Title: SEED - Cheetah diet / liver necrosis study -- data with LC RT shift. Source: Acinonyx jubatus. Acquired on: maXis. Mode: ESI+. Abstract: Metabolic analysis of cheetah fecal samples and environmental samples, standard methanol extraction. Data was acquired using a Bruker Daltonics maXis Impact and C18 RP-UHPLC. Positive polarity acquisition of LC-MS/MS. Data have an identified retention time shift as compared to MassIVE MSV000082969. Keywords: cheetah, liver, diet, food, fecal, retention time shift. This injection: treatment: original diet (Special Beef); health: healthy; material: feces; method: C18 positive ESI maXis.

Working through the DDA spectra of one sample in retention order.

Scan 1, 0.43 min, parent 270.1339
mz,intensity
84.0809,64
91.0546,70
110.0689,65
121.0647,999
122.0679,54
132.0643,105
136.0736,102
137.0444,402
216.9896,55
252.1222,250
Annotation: Likely formula C13H19NO5 ([M+H]+, ion C13H20NO5+). Class: Phenols.
Fragment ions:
- 84.0809 C5H10N+
- 91.0546 C7H7+
- 121.0647 C8H9O+
- 132.0643 C5H10NO3+
- 137.0444 C4H9O5+
- 252.1222 C13H18NO4+ (loss of H2O)

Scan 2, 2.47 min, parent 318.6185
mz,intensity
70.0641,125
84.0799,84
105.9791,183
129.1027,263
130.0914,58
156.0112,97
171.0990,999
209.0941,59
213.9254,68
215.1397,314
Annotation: Not annotated.

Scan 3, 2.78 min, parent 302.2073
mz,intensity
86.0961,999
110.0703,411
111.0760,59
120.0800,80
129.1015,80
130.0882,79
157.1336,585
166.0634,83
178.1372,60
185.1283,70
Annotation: Likely formula C14H27N3O4 ([M+H]+, ion C14H28N3O4+).
Fragment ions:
- 86.0961 C5H12N+
- 110.0703 C5H8N3+
- 120.0800 C8H10N+
- 129.1015 C6H13N2O+
- 157.1336 C8H17N2O+
- 185.1283 C9H17N2O2+
Possible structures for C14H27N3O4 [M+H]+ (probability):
- 7% Ala-Ile-Val, CCC(C)C(NC(=O)C(C)N)C(=O)NC(C(=O)O)C(C)C
- 6% Ala-Leu-Val, CC(C)CC(NC(=O)C(C)N)C(=O)NC(C(=O)O)C(C)C
- 87% none of these

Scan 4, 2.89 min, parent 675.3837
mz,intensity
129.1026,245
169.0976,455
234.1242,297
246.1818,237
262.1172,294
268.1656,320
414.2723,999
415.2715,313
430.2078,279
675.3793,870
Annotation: Likely formula C32H50N8O8 ([M+H]+, ion C32H51N8O8+). Class: Carboxylic acids and derivatives.
Fragment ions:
- 129.1026 C6H13N2O+
- 169.0976 C8H13N2O2+
- 234.1242 C14H18O3+•
- 262.1172 C13H16N3O3+
- 268.1656 C13H22N3O3+
- 430.2078 C21H28N5O5+
- 675.3793 C32H51N8O8+ precursor
Possible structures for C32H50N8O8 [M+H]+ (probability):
- 22% CC(NC(=O)C1CCCN1C(=O)C(Cc1ccccc1)NC(=O)C(N)CC(N)=O)C(=O)NC(C(=O)NC(CCCCN)C(=O)O)C(C)C (in silico)
- 78% none of these

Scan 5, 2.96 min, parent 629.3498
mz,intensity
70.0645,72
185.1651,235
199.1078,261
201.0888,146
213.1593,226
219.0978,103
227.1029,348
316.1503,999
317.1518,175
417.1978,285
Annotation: Likely formula C28H48N6O10 ([M+H]+, ion C28H49N6O10+). Class: Polypeptides.
Fragment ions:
- 70.0645 C4H8N+
- 185.1651 C10H21N2O+
- 199.1078 C9H15N2O3+
- 213.1593 C11H21N2O2+
- 316.1503 C13H22N3O6+
- 417.1978 C17H29N4O8+

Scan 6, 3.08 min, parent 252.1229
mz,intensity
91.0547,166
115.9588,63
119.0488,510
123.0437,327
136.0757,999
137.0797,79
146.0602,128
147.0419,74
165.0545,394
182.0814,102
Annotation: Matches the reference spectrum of Tyr-C4:0. Formula C13H17NO4, ion [M+H]+, structure O=C(CCC)NC(Cc1ccc(O)cc1)C(=O)O. No standard was run, so an isomer is possible.
Fragment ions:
- 91.0547 C7H7+ benzyl/tropylium
- 119.0488 C8H7O+
- 123.0437 C7H7O2+
- 136.0757 C8H10NO+ tyrosine immonium
- 165.0545 C9H9O3+ (piece *C(Cc1ccc(O)cc1)C(=O)O)
- 182.0814 C9H12NO3+ (piece *NC(Cc1ccc(O)cc1)C(=O)O)

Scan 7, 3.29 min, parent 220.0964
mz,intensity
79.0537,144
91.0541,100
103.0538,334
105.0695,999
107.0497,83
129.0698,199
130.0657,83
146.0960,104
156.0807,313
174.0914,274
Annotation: Composition C12H14NO3+; not identified further. Class: Carboxylic acids and derivatives.
Fragment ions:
- 79.0537 C6H7+
- 91.0541 C7H7+
- 103.0538 C8H7+
- 105.0695 C8H9+
- 107.0497 C7H7O+
- 129.0698 C10H9+ (loss of C2H5NO3)
- 130.0657 C9H8N+ (loss of C3H6O3)
- 146.0960 C10H12N+ (loss of C2H2O3)
- 156.0807 C11H10N+ (loss of CH2O2 + H2O)
- 174.0914 C11H12NO+ (loss of CH2O2)

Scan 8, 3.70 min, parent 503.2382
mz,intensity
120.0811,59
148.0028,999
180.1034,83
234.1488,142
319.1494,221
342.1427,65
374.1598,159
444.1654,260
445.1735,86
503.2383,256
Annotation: Likely formula C21H40N2O8S ([M+Na]+, ion C21H40N2NaO8S+). Class: Fatty Acyls.
Fragment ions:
- 120.0811 C8H10N+
- 234.1488 C14H20NO2+
- 319.1494 C13H23N2O7+
- 374.1598 C15H29NNaO6S+
- 444.1654 C18H31NNaO8S+ (loss of C3H9N)
- 503.2383 C21H40N2NaO8S+ precursor
Possible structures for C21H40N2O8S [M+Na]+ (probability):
- 22% C[N+](C)(C)CC(CC(=O)[O-])OC(=O)CCCCCCCCCCC(=O)NCCS(=O)(=O)O (in silico)
- 78% none of these

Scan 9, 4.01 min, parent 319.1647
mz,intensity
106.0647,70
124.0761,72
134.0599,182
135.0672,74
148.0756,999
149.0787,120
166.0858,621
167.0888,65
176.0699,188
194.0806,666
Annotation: Likely formula C17H22N2O4 ([M+H]+, ion C17H23N2O4+).
Fragment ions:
- 106.0647 C7H8N+
- 124.0761 C7H10NO+
- 134.0599 C8H8NO+
- 148.0756 C9H10NO+
- 166.0858 C9H12NO2+
- 176.0699 C10H10NO2+
- 194.0806 C10H12NO3+

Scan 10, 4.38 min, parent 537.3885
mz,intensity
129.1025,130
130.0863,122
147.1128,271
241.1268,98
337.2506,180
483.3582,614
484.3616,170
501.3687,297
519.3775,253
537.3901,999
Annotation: Formula C30H52N2O6, ion [M+H]+. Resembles Lys-CA (CC(CCC(=O)NC(CCCCN)C(=O)O)C1CCC2C3C(O)CC4CC(O)CCC4(C)C3CC(O)C12C) but not peak for peak; possibly an isomer.
Fragment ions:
- 129.1025 C6H13N2O+
- 130.0863 C6H12NO2+
- 147.1128 C6H15N2O2+
- 483.3582 C30H47N2O3+ (loss of 3 H2O)
- 501.3687 C30H49N2O4+ (loss of 2 H2O)
- 519.3775 C30H51N2O5+ (loss of H2O)
- 537.3901 C30H53N2O6+ precursor

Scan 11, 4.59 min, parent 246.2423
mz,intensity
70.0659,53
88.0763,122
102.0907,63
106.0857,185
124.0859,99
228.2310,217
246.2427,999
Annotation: Composition C14H32NO2+; not identified further. Class: Fatty Acyls.
Fragment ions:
- 228.2310 C14H30NO+ (loss of H2O)
- 246.2427 C14H32NO2+ precursor

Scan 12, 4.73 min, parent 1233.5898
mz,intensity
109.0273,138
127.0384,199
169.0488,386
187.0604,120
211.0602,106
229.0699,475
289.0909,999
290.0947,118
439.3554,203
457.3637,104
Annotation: Composition C59H93O27+; not identified further. Class: Organooxygen compounds.
Fragment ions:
- 109.0273 C6H5O2+
- 127.0384 C6H7O3+
- 169.0488 C8H9O4+
- 187.0604 C8H11O5+
- 211.0602 C10H11O5+
- 229.0699 C10H13O6+
- 289.0909 C12H17O8+
- 439.3554 C30H47O2+

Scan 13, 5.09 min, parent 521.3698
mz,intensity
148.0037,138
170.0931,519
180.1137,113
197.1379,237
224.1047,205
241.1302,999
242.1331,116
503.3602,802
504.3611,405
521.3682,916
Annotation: Likely formula C28H48N4O5 ([M+H]+, ion C28H49N4O5+).
Fragment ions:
- 241.1302 C12H19NO4+•
- 521.3682 C28H49N4O5+ precursor
Possible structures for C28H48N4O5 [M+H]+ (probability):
- 14% CCCCCCC(O)CC=CCCCCCCCC(=O)NCCC(=O)NC(Cc1cncn1C)C(=O)O (in silico)
- 86% none of these

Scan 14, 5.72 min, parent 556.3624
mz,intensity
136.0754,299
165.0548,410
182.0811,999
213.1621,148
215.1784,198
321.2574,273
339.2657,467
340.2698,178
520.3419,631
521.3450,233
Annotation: [M+H]+ of C33H49NO6: Tyr-DCA, CC(CCC(=O)NC(Cc1ccc(O)cc1)C(=O)O)C1CCC2C3CCC4CC(O)CCC4(C)C3CC(O)C12C, or an isomer much like it. Class: Steroids and steroid derivatives.
Fragment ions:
- 136.0754 C8H10NO+
- 165.0548 C9H9O3+
- 182.0811 C9H12NO3+
- 215.1784 C16H23+
- 321.2574 C24H33+
- 520.3419 C33H46NO4+ (loss of 2 H2O)
Possible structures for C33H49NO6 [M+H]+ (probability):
- 42% Tyr-DCA, CC(CCC(=O)NC(Cc1ccc(O)cc1)C(=O)O)C1CCC2C3CCC4CC(O)CCC4(C)C3CC(O)C12C
- 8% Tyr-CDCA, CC(CCC(=O)NC(Cc1ccc(O)cc1)C(=O)O)C1CCC2C3C(O)CC4CC(O)CCC4(C)C3CCC12C
- 50% none of these

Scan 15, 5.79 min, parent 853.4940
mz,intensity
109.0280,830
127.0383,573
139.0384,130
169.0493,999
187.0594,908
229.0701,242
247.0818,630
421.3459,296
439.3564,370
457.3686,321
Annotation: Likely formula C45H72O15 ([M+H]+, ion C45H73O15+).
Fragment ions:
- 109.0280 C6H5O2+
- 127.0383 C6H7O3+
- 139.0384 C7H7O3+
- 169.0493 C8H9O4+
- 187.0594 C8H11O5+
- 229.0701 C10H13O6+
- 421.3459 C30H45O+
- 439.3564 C30H47O2+

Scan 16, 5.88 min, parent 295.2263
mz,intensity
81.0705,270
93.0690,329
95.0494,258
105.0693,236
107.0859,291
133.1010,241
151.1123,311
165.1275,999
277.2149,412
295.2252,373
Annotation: Likely formula C18H30O3 ([M+H]+, ion C18H31O3+).
Fragment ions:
- 81.0705 C6H9+
- 93.0690 C7H9+
- 95.0494 C6H7O+
- 105.0693 C8H9+
- 107.0859 C8H11+
- 133.1010 C10H13+
- 151.1123 C10H15O+
- 165.1275 C11H17O+
- 277.2149 C18H29O2+ (loss of H2O)
- 295.2252 C18H31O3+ precursor

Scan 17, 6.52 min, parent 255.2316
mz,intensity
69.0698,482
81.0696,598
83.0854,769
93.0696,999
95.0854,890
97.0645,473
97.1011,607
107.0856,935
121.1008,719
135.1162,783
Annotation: Composition C16H31O2+; not identified further. Class: Fatty Acyls.
Fragment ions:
- 69.0698 C5H9+
- 81.0696 C6H9+
- 83.0854 C6H11+
- 93.0696 C7H9+
- 95.0854 C7H11+
- 97.0645 C6H9O+
- 97.1011 C7H13+
- 107.0856 C8H11+
- 121.1008 C9H13+
- 135.1162 C10H15+

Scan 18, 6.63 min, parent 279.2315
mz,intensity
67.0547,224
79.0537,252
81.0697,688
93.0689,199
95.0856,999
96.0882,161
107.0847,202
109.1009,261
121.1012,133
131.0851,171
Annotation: Composition C18H31O2+; not identified further. Class: Fatty Acyls.
Fragment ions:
- 67.0547 C5H7+
- 79.0537 C6H7+
- 81.0697 C6H9+
- 93.0689 C7H9+
- 95.0856 C7H11+
- 107.0847 C8H11+
- 109.1009 C8H13+
- 121.1012 C9H13+
- 131.0851 C10H11+

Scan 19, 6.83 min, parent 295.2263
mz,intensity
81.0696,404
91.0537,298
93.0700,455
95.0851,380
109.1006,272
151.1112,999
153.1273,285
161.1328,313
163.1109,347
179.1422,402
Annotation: Composition C18H31O3+; not identified further.
Fragment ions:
- 81.0696 C6H9+
- 91.0537 C7H7+
- 93.0700 C7H9+
- 95.0851 C7H11+
- 109.1006 C8H13+
- 151.1112 C10H15O+
- 153.1273 C10H17O+
- 161.1328 C12H17+
- 163.1109 C11H15O+
- 179.1422 C12H19O+

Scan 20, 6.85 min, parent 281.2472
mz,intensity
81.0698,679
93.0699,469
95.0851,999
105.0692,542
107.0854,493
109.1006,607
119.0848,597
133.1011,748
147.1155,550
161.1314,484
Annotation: Composition C18H33O2+; not identified further. Class: Fatty Acyls.
Fragment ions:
- 81.0698 C6H9+
- 93.0699 C7H9+
- 95.0851 C7H11+
- 105.0692 C8H9+
- 107.0854 C8H11+
- 109.1006 C8H13+
- 119.0848 C9H11+
- 133.1011 C10H13+
- 147.1155 C11H15+

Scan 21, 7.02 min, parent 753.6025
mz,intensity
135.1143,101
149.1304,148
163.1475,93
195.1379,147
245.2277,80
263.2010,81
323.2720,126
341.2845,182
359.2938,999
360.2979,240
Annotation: C24H40O3, seen as [2M+H]+. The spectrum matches Lithocholic acid, CC(CCC(=O)O)C1CCC2C3CCC4CC(O)CCC4(C)C3CCC12C (MSI level 2). Isomers are not excluded. Compound class: Steroids and steroid derivatives.
Fragment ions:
- 163.1475 C12H19+
- 195.1379 C12H19O2+
- 323.2720 C24H35+
- 359.2938 C24H39O2+

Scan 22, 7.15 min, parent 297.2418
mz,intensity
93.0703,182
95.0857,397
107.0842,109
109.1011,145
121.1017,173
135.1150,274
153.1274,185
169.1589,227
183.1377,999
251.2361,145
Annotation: Composition C18H33O3+; not identified further.
Fragment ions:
- 93.0703 C7H9+
- 95.0857 C7H11+
- 109.1011 C8H13+
- 121.1017 C9H13+
- 153.1274 C10H17O+
- 169.1589 C11H21O+
- 183.1377 C11H19O2+
- 251.2361 C17H31O+ (loss of CH2O2)

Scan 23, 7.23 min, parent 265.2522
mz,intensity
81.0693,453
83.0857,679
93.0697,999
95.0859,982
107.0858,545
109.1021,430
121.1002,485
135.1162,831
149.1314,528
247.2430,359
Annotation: Composition C18H33O+; not identified further.
Fragment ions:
- 81.0693 C6H9+
- 83.0857 C6H11+
- 93.0697 C7H9+
- 95.0859 C7H11+
- 107.0858 C8H11+
- 121.1002 C9H13+
- 135.1162 C10H15+
- 149.1314 C11H17+

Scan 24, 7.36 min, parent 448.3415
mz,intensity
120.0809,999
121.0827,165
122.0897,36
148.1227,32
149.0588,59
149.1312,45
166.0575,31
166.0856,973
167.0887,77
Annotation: Composition C27H46NO4+; not identified further. Class: Carboxylic acids and derivatives.
Fragment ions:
- 120.0809 C8H10N+
- 149.0588 C9H9O2+
- 149.1312 C11H17+
- 166.0856 C9H12NO2+

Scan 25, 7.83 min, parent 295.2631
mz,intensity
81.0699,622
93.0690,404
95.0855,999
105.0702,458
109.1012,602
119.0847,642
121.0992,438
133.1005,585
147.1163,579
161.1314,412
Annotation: Composition C19H35O2+; not identified further. Class: Fatty Acyls.
Fragment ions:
- 81.0699 C6H9+
- 93.0690 C7H9+
- 95.0855 C7H11+
- 105.0702 C8H9+
- 109.1012 C8H13+
- 119.0847 C9H11+
- 133.1005 C10H13+
- 147.1163 C11H15+
- 161.1314 C12H17+

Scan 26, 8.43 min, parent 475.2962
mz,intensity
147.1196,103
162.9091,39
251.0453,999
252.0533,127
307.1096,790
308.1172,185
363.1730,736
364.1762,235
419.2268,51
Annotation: Likely formula C28H43O4P ([M+H]+, ion C28H44O4P+). Class: Organic phosphoric acids and derivatives.
Fragment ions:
- 251.0453 C12H12O4P+
- 252.0533 C12H13O4P+•
- 307.1096 C16H20O4P+
- 308.1172 C16H21O4P+•
Possible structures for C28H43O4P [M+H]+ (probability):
- 30% bis(2,4-ditert-butylphenyl) hydrogen phosphate, CC(C)(C)c1ccc(OP(=O)(O)Oc2ccc(C(C)(C)C)cc2C(C)(C)C)c(C(C)(C)C)c1
- 7% bis(2,6-ditert-butylphenyl) hydrogen phosphate, CC(C)(C)c1cccc(C(C)(C)C)c1OP(=O)(O)Oc1c(C(C)(C)C)cccc1C(C)(C)C
- 4% CC(C)(C)CC(C)(C)c1ccc(OP(=O)(O)Oc2ccc(C(C)(C)CC(C)(C)C)cc2)cc1
- 3% bis(3,5-ditert-butylphenyl) hydrogen phosphate, CC(C)(C)c1cc(OP(=O)(O)Oc2cc(C(C)(C)C)cc(C(C)(C)C)c2)cc(C(C)(C)C)c1
- 56% none of these
